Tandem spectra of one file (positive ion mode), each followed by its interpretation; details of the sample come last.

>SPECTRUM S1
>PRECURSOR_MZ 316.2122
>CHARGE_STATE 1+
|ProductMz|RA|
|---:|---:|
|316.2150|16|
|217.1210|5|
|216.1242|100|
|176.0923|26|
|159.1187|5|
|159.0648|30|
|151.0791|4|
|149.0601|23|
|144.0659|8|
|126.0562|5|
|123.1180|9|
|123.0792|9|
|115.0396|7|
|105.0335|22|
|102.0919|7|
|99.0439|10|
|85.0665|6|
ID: Likely formula C16H29NO5 ([M+H]+, ion C16H30NO5+). Confidence 0.96. Eluted at 1.5 min.
Possible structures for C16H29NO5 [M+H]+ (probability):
- COC(=O)CCC(=O)OCCN1C(C)(C)CC(O)CC1(C)C: 0.62
- C=C(CC(=O)OC)OOCCN1C(C)(C)CC(O)CC1(C)C: 0.06
- COC(=O)CCC(=O)OCCN1C(C)(C)CCC(O)C1(C)C: 0.03
- not listed: 0.29
Fragment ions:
- m/z 99.0439 C5H7O2+
- m/z 102.0919 C5H12NO+
- m/z 105.0335 C7H5O+
- m/z 115.0396 C5H7O3+
- m/z 123.1180 C9H15+
- m/z 126.0562 C6H8NO2+
- m/z 144.0659 C6H10NO3+
- m/z 149.0601 C9H9O2+
- m/z 176.0923 C7H14NO4+
- m/z 216.1242 C10H18NO4+
- m/z 316.2150 C16H30NO5+ (precursor)

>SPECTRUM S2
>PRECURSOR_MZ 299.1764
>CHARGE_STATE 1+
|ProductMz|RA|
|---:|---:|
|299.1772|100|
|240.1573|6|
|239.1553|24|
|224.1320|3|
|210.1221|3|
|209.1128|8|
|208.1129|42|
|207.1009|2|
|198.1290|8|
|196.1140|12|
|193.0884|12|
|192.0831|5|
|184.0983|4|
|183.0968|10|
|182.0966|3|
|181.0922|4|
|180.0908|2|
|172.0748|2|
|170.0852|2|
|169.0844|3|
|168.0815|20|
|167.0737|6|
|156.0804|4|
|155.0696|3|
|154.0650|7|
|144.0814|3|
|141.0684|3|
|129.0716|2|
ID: Ion formula C18H23N2O2+; adduct and structure open. Confidence 1.00. Eluted at 2.8 min.
Fragment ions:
- m/z 144.0814 C10H10N+
- m/z 154.0650 C11H8N+
- m/z 167.0737 C12H9N+•
- m/z 168.0815 C12H10N+
- m/z 182.0966 C13H12N+
- m/z 196.1140 C14H14N+
- m/z 198.1290 C14H16N+
- m/z 208.1129 C15H14N+ (loss of C3H9NO2)
- m/z 239.1553 C16H19N2+ (loss of C2H4O2)
- m/z 299.1772 C18H23N2O2+ (precursor)

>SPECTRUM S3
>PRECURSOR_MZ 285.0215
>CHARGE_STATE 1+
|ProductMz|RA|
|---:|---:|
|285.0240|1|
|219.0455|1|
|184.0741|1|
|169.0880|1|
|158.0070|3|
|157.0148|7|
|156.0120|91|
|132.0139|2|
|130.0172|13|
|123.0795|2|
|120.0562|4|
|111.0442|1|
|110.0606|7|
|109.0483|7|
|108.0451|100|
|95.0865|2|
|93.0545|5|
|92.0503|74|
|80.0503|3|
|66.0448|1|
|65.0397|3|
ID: C10H9ClN4O2S, seen as [M+H]+. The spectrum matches Sulfachloropyridazine, Nc1ccc(S(=O)(=O)Nc2ccc(Cl)nn2)cc1 (MSI level 2). Eluted at 2.8 min.
Fragment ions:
- m/z 65.0397 C5H5+
- m/z 80.0503 C5H6N+
- m/z 92.0503 C6H6N+ from *c1ccc(N)cc1
- m/z 108.0451 C6H6NO+
- m/z 110.0606 C6H8NO+
- m/z 120.0562 C6H6N3+
- m/z 130.0172 C4H5ClN3+ from *Nc1ccc(Cl)nn1
- m/z 156.0120 C6H6NO2S+ from *S(=O)(=O)c1ccc(N)cc1
- m/z 285.0240 C10H10ClN4O2S+ (precursor)

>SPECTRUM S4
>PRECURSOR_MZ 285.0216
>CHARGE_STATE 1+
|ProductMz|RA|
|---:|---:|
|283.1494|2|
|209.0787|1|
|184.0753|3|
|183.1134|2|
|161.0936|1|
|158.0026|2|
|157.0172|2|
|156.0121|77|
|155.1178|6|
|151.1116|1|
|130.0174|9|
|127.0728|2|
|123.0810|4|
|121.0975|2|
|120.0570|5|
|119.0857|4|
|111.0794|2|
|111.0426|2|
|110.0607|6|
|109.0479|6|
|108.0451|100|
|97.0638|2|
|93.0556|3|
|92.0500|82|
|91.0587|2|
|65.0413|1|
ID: Neutral formula C10H9ClN4O2S ([M+H]+); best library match Sulfachloropyridazine, SMILES Nc1ccc(S(=O)(=O)Nc2ccc(Cl)nn2)cc1. Eluted at 2.8 min.
Fragment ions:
- m/z 92.0500 C6H6N+ from *c1ccc(N)cc1
- m/z 108.0451 C6H6NO+
- m/z 110.0607 C6H8NO+
- m/z 120.0570 C6H6N3+
- m/z 130.0174 C4H5ClN3+ from *Nc1ccc(Cl)nn1
- m/z 156.0121 C6H6NO2S+ from *S(=O)(=O)c1ccc(N)cc1

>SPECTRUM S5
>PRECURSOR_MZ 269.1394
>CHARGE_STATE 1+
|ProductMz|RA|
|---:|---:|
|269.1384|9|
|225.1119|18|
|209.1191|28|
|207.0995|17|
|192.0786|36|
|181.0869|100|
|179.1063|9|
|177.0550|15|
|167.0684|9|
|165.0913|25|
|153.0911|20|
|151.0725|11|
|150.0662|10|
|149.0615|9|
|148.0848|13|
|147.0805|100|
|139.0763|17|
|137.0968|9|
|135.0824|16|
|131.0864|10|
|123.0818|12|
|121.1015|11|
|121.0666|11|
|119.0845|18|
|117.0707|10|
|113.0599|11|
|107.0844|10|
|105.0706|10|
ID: Likely formula C14H20O5 ([M+H]+, ion C14H21O5+). Confidence 0.94. Eluted at 3.2 min.
Possible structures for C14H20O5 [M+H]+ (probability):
- COc1cc(C(C)=CC(C)(O)C(C)O)oc(=O)c1C: 0.12
- Chenopodolan A, COC1=C(C)OC2OC(C)=CC(C(C)(O)C(C)O)=C12: 0.08
- COc1c(C)c(C=CC(C)(O)C(C)O)oc(=O)c1C (in silico): 0.05
- not listed: 0.75
Fragment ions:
- m/z 105.0706 C8H9+
- m/z 113.0599 C6H9O2+
- m/z 117.0707 C9H9+
- m/z 121.1015 C9H13+
- m/z 123.0818 C8H11O+
- m/z 131.0864 C10H11+
- m/z 137.0968 C9H13O+
- m/z 139.0763 C8H11O2+
- m/z 147.0805 C10H11O+
- m/z 149.0615 C9H9O2+
- m/z 153.0911 C9H13O2+
- m/z 165.0913 C10H13O2+
- m/z 181.0869 C10H13O3+ (loss of C4H8O2)
- m/z 192.0786 C11H12O3+•
- m/z 209.1191 C12H17O3+ (loss of C2H4O2)
- m/z 269.1384 C14H21O5+ (precursor)

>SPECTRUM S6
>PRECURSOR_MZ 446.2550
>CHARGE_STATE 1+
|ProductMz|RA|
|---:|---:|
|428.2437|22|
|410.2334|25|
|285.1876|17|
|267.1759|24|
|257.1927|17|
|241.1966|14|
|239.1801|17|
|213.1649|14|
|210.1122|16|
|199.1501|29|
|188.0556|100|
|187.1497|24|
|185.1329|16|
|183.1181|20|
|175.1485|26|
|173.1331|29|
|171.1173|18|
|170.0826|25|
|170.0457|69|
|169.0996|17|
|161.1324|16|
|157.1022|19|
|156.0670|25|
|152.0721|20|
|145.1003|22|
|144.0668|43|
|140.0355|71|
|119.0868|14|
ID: Ion formula C25H36NO6+; adduct and structure open. Confidence 0.97. Eluted at 4.0 min.
Fragment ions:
- m/z 119.0868 C9H11+
- m/z 140.0355 C6H6NO3+
- m/z 144.0668 C6H10NO3+
- m/z 152.0721 C8H10NO2+
- m/z 156.0670 C7H10NO3+
- m/z 157.1022 C12H13+
- m/z 170.0457 C7H8NO4+
- m/z 170.0826 C8H12NO3+
- m/z 171.1173 C13H15+
- m/z 173.1331 C13H17+
- m/z 175.1485 C13H19+
- m/z 183.1181 C14H15+
- m/z 185.1329 C14H17+
- m/z 187.1497 C14H19+
- m/z 188.0556 C7H10NO5+
- m/z 199.1501 C15H19+
- m/z 213.1649 C16H21+
- m/z 239.1801 C18H23+
- m/z 241.1966 C18H25+
- m/z 267.1759 C19H23O+
- m/z 285.1876 C19H25O2+
- m/z 410.2334 C25H32NO4+ (loss of 2 H2O)

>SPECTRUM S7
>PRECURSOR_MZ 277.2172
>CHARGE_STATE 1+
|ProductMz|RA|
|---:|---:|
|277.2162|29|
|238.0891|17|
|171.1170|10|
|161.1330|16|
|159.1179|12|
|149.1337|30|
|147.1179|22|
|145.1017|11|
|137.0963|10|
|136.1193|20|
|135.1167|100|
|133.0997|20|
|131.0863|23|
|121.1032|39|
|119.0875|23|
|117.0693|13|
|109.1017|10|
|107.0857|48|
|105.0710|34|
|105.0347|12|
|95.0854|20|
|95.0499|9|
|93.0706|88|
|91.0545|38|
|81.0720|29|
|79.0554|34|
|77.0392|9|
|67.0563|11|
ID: Ion formula C18H29O2+; adduct and structure open. Confidence 1.00. Eluted at 4.0 min.
Fragment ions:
- m/z 77.0392 C6H5+
- m/z 79.0554 C6H7+
- m/z 91.0545 C7H7+
- m/z 93.0706 C7H9+
- m/z 95.0499 C6H7O+
- m/z 95.0854 C7H11+
- m/z 105.0347 C7H5O+
- m/z 105.0710 C8H9+
- m/z 107.0857 C8H11+
- m/z 109.1017 C8H13+
- m/z 131.0863 C10H11+
- m/z 135.1167 C10H15+
- m/z 137.0963 C9H13O+
- m/z 145.1017 C11H13+
- m/z 147.1179 C11H15+
- m/z 149.1337 C11H17+
- m/z 159.1179 C12H15+
- m/z 161.1330 C12H17+
- m/z 277.2162 C18H29O2+ (precursor)

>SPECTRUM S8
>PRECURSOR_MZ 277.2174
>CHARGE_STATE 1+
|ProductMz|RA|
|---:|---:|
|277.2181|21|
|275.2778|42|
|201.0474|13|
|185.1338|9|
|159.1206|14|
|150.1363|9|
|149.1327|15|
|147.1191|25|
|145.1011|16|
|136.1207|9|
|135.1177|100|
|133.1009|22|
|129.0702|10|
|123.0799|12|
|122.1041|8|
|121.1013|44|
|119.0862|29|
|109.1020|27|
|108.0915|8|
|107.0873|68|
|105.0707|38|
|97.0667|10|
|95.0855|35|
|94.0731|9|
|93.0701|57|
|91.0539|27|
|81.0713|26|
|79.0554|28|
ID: Ion formula C18H29O2+; adduct and structure open. Confidence 1.00. Eluted at 4.1 min.
Fragment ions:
- m/z 79.0554 C6H7+
- m/z 81.0713 C6H9+
- m/z 91.0539 C7H7+
- m/z 93.0701 C7H9+
- m/z 95.0855 C7H11+
- m/z 105.0707 C8H9+
- m/z 109.1020 C8H13+
- m/z 119.0862 C9H11+
- m/z 121.1013 C9H13+
- m/z 129.0702 C10H9+
- m/z 135.1177 C10H15+
- m/z 145.1011 C11H13+
- m/z 149.1327 C11H17+
- m/z 277.2181 C18H29O2+ (precursor)

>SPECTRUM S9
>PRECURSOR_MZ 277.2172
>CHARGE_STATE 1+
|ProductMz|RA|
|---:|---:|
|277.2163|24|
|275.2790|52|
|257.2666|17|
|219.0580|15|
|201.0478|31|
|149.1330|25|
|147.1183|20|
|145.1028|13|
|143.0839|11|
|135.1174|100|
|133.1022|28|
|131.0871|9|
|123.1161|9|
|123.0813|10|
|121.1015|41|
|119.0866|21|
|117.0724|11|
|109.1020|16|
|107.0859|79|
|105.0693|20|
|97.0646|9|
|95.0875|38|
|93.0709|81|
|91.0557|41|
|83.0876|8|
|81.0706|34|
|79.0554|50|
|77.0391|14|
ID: Ion formula C18H29O2+; adduct and structure open. Confidence 1.00. Eluted at 4.1 min.
Fragment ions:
- m/z 77.0391 C6H5+
- m/z 79.0554 C6H7+
- m/z 81.0706 C6H9+
- m/z 91.0557 C7H7+
- m/z 93.0709 C7H9+
- m/z 97.0646 C6H9O+
- m/z 107.0859 C8H11+
- m/z 109.1020 C8H13+
- m/z 119.0866 C9H11+
- m/z 121.1015 C9H13+
- m/z 123.0813 C8H11O+
- m/z 131.0871 C10H11+
- m/z 133.1022 C10H13+
- m/z 135.1174 C10H15+
- m/z 145.1028 C11H13+
- m/z 147.1183 C11H15+
- m/z 149.1330 C11H17+
- m/z 277.2163 C18H29O2+ (precursor)

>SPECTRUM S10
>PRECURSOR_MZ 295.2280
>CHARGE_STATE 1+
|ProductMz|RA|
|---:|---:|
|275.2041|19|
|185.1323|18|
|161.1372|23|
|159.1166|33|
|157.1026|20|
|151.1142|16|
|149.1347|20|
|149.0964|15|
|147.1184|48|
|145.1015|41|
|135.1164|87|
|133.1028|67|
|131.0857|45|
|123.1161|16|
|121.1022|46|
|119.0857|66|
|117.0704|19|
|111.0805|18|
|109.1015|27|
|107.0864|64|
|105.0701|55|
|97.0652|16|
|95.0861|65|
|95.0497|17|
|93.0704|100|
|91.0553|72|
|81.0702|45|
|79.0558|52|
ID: Ion formula C18H31O3+; adduct and structure open. Confidence 1.00. Eluted at 4.1 min.
Fragment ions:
- m/z 81.0702 C6H9+
- m/z 91.0553 C7H7+
- m/z 93.0704 C7H9+
- m/z 95.0497 C6H7O+
- m/z 95.0861 C7H11+
- m/z 97.0652 C6H9O+
- m/z 105.0701 C8H9+
- m/z 107.0864 C8H11+
- m/z 109.1015 C8H13+
- m/z 111.0805 C7H11O+
- m/z 117.0704 C9H9+
- m/z 119.0857 C9H11+
- m/z 121.1022 C9H13+
- m/z 131.0857 C10H11+
- m/z 133.1028 C10H13+
- m/z 145.1015 C11H13+
- m/z 147.1184 C11H15+
- m/z 149.0964 C10H13O+
- m/z 157.1026 C12H13+

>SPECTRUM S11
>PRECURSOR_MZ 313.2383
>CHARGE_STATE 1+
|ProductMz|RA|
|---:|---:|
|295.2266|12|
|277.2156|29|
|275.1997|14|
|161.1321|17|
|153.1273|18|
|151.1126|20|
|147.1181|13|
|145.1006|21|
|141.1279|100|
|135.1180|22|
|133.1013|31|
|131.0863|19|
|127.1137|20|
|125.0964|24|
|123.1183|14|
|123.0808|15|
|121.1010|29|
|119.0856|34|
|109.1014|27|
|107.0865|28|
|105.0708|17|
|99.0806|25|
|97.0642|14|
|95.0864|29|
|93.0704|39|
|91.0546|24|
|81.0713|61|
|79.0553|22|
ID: Ion formula C18H33O4+; adduct and structure open. Confidence 1.00. Eluted at 4.1 min.
Fragment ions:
- m/z 79.0553 C6H7+
- m/z 81.0713 C6H9+
- m/z 91.0546 C7H7+
- m/z 93.0704 C7H9+
- m/z 95.0864 C7H11+
- m/z 99.0806 C6H11O+
- m/z 105.0708 C8H9+
- m/z 107.0865 C8H11+
- m/z 109.1014 C8H13+
- m/z 119.0856 C9H11+
- m/z 121.1010 C9H13+
- m/z 123.0808 C8H11O+
- m/z 123.1183 C9H15+
- m/z 125.0964 C8H13O+
- m/z 131.0863 C10H11+
- m/z 133.1013 C10H13+
- m/z 135.1180 C10H15+
- m/z 141.1279 C9H17O+
- m/z 147.1181 C11H15+
- m/z 151.1126 C10H15O+
- m/z 153.1273 C10H17O+

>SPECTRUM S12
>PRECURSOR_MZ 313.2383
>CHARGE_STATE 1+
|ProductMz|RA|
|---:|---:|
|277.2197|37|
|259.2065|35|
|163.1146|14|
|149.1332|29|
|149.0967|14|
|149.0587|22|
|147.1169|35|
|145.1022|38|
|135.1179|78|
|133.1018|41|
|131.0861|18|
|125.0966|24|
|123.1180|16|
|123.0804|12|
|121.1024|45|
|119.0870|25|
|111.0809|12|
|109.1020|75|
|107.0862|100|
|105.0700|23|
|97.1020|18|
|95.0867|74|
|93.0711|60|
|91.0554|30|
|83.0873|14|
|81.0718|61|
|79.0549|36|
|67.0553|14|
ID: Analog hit: FA 18:2;O3 | [M+H-H2O]+ | delta +2.0157 | +H2. That gives C18H33O4+. The link is tentative. Eluted at 4.2 min.
Fragment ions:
- m/z 67.0553 C5H7+
- m/z 79.0549 C6H7+
- m/z 91.0554 C7H7+
- m/z 93.0711 C7H9+
- m/z 95.0867 C7H11+
- m/z 97.1020 C7H13+
- m/z 105.0700 C8H9+
- m/z 107.0862 C8H11+
- m/z 109.1020 C8H13+
- m/z 111.0809 C7H11O+
- m/z 119.0870 C9H11+
- m/z 121.1024 C9H13+
- m/z 123.0804 C8H11O+
- m/z 123.1180 C9H15+
- m/z 125.0966 C8H13O+
- m/z 131.0861 C10H11+
- m/z 133.1018 C10H13+
- m/z 135.1179 C10H15+
- m/z 145.1022 C11H13+
- m/z 147.1169 C11H15+
- m/z 149.0967 C10H13O+
- m/z 149.1332 C11H17+
- m/z 259.2065 C18H27O+ (loss of 3 H2O)

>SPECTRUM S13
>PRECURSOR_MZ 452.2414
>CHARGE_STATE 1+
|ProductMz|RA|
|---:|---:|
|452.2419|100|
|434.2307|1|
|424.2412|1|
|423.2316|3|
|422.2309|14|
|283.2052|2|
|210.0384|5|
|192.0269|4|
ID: Likely formula C25H35NO5 ([M+Na]+, ion C25H35NNaO5+). Confidence 0.94. Eluted at 4.3 min.
Fragment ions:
- m/z 192.0269 C7H7NNaO4+
- m/z 210.0384 C7H9NNaO5+
- m/z 283.2052 C18H28NaO+
- m/z 422.2309 C24H33NNaO4+ (loss of CH2O)
- m/z 434.2307 C25H33NNaO4+ (loss of H2O)
- m/z 452.2419 C25H35NNaO5+ (precursor)

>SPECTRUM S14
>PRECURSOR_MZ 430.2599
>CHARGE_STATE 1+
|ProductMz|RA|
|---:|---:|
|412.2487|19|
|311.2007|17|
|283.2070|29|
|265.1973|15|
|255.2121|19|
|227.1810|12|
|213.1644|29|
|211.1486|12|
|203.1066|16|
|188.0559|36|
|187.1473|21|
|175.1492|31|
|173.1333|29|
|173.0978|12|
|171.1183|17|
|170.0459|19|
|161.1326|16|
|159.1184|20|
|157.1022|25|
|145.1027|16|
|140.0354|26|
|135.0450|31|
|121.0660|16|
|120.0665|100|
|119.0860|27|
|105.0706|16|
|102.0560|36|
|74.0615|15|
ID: Ion formula C25H36NO5+; adduct and structure open. Confidence 0.99. Eluted at 4.3 min.
Fragment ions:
- m/z 102.0560 C4H8NO2+
- m/z 105.0706 C8H9+
- m/z 119.0860 C9H11+
- m/z 120.0665 C4H10NO3+
- m/z 121.0660 C8H9O+
- m/z 135.0450 C8H7O2+
- m/z 140.0354 C6H6NO3+
- m/z 145.1027 C11H13+
- m/z 157.1022 C12H13+
- m/z 159.1184 C12H15+
- m/z 161.1326 C12H17+
- m/z 170.0459 C7H8NO4+
- m/z 171.1183 C13H15+
- m/z 173.0978 C12H13O+
- m/z 173.1333 C13H17+
- m/z 175.1492 C13H19+
- m/z 188.0559 C7H10NO5+
- m/z 211.1486 C16H19+
- m/z 213.1644 C16H21+
- m/z 227.1810 C17H23+
- m/z 255.2121 C19H27+
- m/z 265.1973 C20H25+
- m/z 283.2070 C20H27O+

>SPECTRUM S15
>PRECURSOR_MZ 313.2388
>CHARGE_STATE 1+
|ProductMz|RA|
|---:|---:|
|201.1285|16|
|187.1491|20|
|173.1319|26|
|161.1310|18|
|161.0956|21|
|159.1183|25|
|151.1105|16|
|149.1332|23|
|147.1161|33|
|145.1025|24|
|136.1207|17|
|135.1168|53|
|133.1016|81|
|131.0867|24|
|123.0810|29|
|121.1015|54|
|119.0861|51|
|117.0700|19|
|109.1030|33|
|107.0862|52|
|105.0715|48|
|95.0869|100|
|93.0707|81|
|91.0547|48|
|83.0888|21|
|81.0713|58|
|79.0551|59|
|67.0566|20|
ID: Ion formula C18H33O4+; adduct and structure open. Confidence 1.00. Eluted at 4.4 min.
Fragment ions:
- m/z 79.0551 C6H7+
- m/z 81.0713 C6H9+
- m/z 91.0547 C7H7+
- m/z 93.0707 C7H9+
- m/z 95.0869 C7H11+
- m/z 107.0862 C8H11+
- m/z 117.0700 C9H9+
- m/z 119.0861 C9H11+
- m/z 121.1015 C9H13+
- m/z 123.0810 C8H11O+
- m/z 131.0867 C10H11+
- m/z 133.1016 C10H13+
- m/z 135.1168 C10H15+
- m/z 145.1025 C11H13+
- m/z 149.1332 C11H17+
- m/z 159.1183 C12H15+

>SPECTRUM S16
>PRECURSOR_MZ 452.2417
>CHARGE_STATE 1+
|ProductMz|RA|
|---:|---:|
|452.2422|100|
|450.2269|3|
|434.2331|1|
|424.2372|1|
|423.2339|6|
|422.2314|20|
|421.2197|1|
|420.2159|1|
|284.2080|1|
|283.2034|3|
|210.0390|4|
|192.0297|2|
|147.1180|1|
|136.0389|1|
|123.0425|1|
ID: Likely formula C25H35NO5 ([M+Na]+, ion C25H35NNaO5+). Confidence 0.93. Eluted at 4.4 min.
Fragment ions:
- m/z 192.0297 C9H6NO4+
- m/z 210.0390 C7H9NNaO5+
- m/z 420.2159 C24H31NNaO4+ (loss of CH4O)
- m/z 422.2314 C24H33NNaO4+ (loss of CH2O)
- m/z 452.2422 C25H35NNaO5+ (precursor)

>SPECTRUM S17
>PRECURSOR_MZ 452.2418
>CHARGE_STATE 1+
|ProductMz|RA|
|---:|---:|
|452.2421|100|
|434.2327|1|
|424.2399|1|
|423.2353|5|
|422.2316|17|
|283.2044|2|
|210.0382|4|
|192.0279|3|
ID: Likely formula C25H35NO5 ([M+Na]+, ion C25H35NNaO5+). Confidence 0.94. Eluted at 4.5 min.
Fragment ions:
- m/z 192.0279 C7H7NNaO4+
- m/z 210.0382 C7H9NNaO5+
- m/z 283.2044 C18H28NaO+
- m/z 422.2316 C24H33NNaO4+ (loss of CH2O)
- m/z 434.2327 C25H33NNaO4+ (loss of H2O)
- m/z 452.2421 C25H35NNaO5+ (precursor)

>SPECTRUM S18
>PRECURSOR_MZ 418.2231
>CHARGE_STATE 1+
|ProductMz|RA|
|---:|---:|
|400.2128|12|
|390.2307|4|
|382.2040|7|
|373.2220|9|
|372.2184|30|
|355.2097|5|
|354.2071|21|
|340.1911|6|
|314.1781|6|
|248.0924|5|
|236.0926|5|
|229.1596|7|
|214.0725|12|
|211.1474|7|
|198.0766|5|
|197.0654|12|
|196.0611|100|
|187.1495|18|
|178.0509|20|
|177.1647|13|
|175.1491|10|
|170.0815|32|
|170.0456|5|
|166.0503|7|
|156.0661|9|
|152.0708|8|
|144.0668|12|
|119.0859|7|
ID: Ion formula C23H32NO6+; adduct and structure open. Confidence 0.91. Eluted at 4.6 min.
Fragment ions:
- m/z 119.0859 C9H11+
- m/z 144.0668 C6H10NO3+
- m/z 152.0708 C8H10NO2+
- m/z 156.0661 C7H10NO3+
- m/z 166.0503 C8H8NO3+
- m/z 170.0456 C7H8NO4+
- m/z 170.0815 C8H12NO3+
- m/z 175.1491 C13H19+
- m/z 177.1647 C13H21+
- m/z 178.0509 C9H8NO3+
- m/z 187.1495 C14H19+
- m/z 196.0611 C9H10NO4+
- m/z 198.0766 C9H12NO4+
- m/z 214.0725 C9H12NO5+
- m/z 229.1596 C16H21O+
- m/z 236.0926 C12H14NO4+
- m/z 248.0924 C13H14NO4+
- m/z 314.1781 C19H24NO3+
- m/z 354.2071 C22H28NO3+ (loss of CH2O2 + H2O)
- m/z 372.2184 C22H30NO4+ (loss of CH2O2)
- m/z 382.2040 C23H28NO4+ (loss of 2 H2O)
- m/z 390.2307 C22H32NO5+ (loss of CO)
- m/z 400.2128 C23H30NO5+ (loss of H2O)

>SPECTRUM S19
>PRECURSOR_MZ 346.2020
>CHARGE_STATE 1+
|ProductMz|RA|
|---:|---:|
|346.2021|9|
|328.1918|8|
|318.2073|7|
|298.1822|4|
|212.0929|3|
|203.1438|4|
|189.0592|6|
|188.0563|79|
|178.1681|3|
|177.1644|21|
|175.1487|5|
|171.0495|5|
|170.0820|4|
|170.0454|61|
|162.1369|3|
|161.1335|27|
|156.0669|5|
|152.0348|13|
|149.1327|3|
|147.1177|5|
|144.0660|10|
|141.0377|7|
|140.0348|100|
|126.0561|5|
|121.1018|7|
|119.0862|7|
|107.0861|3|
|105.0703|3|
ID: Ion formula C20H28NO4+; adduct and structure open. Confidence 0.97. Eluted at 4.7 min.
Fragment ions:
- m/z 119.0862 C9H11+
- m/z 121.1018 C9H13+
- m/z 126.0561 C6H8NO2+
- m/z 140.0348 C6H6NO3+
- m/z 144.0660 C6H10NO3+
- m/z 147.1177 C11H15+
- m/z 152.0348 C7H6NO3+
- m/z 156.0669 C7H10NO3+
- m/z 161.1335 C12H17+
- m/z 170.0454 C7H8NO4+
- m/z 170.0820 C8H12NO3+
- m/z 175.1487 C13H19+
- m/z 177.1644 C13H21+
- m/z 203.1438 C14H19O+
- m/z 298.1822 C19H24NO2+ (loss of CH4O2)
- m/z 318.2073 C19H28NO3+ (loss of CO)
- m/z 328.1918 C20H26NO3+ (loss of H2O)
- m/z 346.2021 C20H28NO4+ (precursor)

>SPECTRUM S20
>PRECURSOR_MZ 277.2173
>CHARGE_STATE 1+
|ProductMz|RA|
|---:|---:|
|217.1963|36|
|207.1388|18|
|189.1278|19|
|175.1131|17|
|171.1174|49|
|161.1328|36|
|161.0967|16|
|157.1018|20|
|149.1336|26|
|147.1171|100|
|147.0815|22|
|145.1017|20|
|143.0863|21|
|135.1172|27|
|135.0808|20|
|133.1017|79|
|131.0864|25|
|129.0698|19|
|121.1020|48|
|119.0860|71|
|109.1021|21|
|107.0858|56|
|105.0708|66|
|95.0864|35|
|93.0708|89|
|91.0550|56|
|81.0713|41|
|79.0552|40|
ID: Ion formula C18H29O2+; adduct and structure open. Confidence 1.00. Eluted at 4.8 min.
Fragment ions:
- m/z 79.0552 C6H7+
- m/z 81.0713 C6H9+
- m/z 91.0550 C7H7+
- m/z 93.0708 C7H9+
- m/z 95.0864 C7H11+
- m/z 105.0708 C8H9+
- m/z 107.0858 C8H11+
- m/z 109.1021 C8H13+
- m/z 119.0860 C9H11+
- m/z 121.1020 C9H13+
- m/z 129.0698 C10H9+
- m/z 131.0864 C10H11+
- m/z 133.1017 C10H13+
- m/z 135.0808 C9H11O+
- m/z 135.1172 C10H15+
- m/z 143.0863 C11H11+
- m/z 145.1017 C11H13+
- m/z 147.0815 C10H11O+
- m/z 147.1171 C11H15+
- m/z 149.1336 C11H17+
- m/z 161.0967 C11H13O+
- m/z 161.1328 C12H17+
- m/z 175.1131 C12H15O+
- m/z 189.1278 C13H17O+ (loss of C5H12O)
- m/z 207.1388 C13H19O2+ (loss of C5H10)
- m/z 217.1963 C16H25+ (loss of C2H4O2)

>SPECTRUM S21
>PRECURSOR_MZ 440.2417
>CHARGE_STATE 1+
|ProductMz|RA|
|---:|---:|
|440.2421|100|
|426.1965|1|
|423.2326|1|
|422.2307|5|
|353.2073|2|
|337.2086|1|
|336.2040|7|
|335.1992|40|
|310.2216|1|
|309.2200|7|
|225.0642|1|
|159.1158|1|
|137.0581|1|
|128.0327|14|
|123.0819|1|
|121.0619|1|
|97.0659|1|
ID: Likely formula C24H35NO5 ([M+Na]+, ion C24H35NNaO5+). Confidence 0.91. Eluted at 4.9 min.
Fragment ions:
- m/z 128.0327 C3H7NNaO3+
- m/z 309.2200 C20H30NaO+
- m/z 335.1992 C21H28NaO2+
- m/z 440.2421 C24H35NNaO5+ (precursor)

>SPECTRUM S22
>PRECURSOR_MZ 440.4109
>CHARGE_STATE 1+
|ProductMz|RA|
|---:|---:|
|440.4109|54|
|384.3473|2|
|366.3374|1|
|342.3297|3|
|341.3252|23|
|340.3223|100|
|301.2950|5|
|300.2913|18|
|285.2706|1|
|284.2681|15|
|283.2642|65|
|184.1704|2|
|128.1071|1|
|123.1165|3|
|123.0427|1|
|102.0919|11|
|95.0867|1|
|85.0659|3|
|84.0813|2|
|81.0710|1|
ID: Likely formula C27H53NO3 ([M+H]+, ion C27H54NO3+). Confidence 0.94. Eluted at 5.2 min.
Possible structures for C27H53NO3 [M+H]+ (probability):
- CCCCCCCCCCCCCCCC(=O)OCCN1C(C)(C)CC(O)CC1(C)C (in silico): 0.20
- not listed: 0.80
Fragment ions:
- m/z 102.0919 C5H12NO+
- m/z 283.2642 C18H35O2+
- m/z 300.2913 C18H38NO2+
- m/z 340.3223 C21H42NO2+
- m/z 440.4109 C27H54NO3+ (precursor)

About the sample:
Organism or sample type: Ochroconis constricta
Acquired on: impact HD
Preparation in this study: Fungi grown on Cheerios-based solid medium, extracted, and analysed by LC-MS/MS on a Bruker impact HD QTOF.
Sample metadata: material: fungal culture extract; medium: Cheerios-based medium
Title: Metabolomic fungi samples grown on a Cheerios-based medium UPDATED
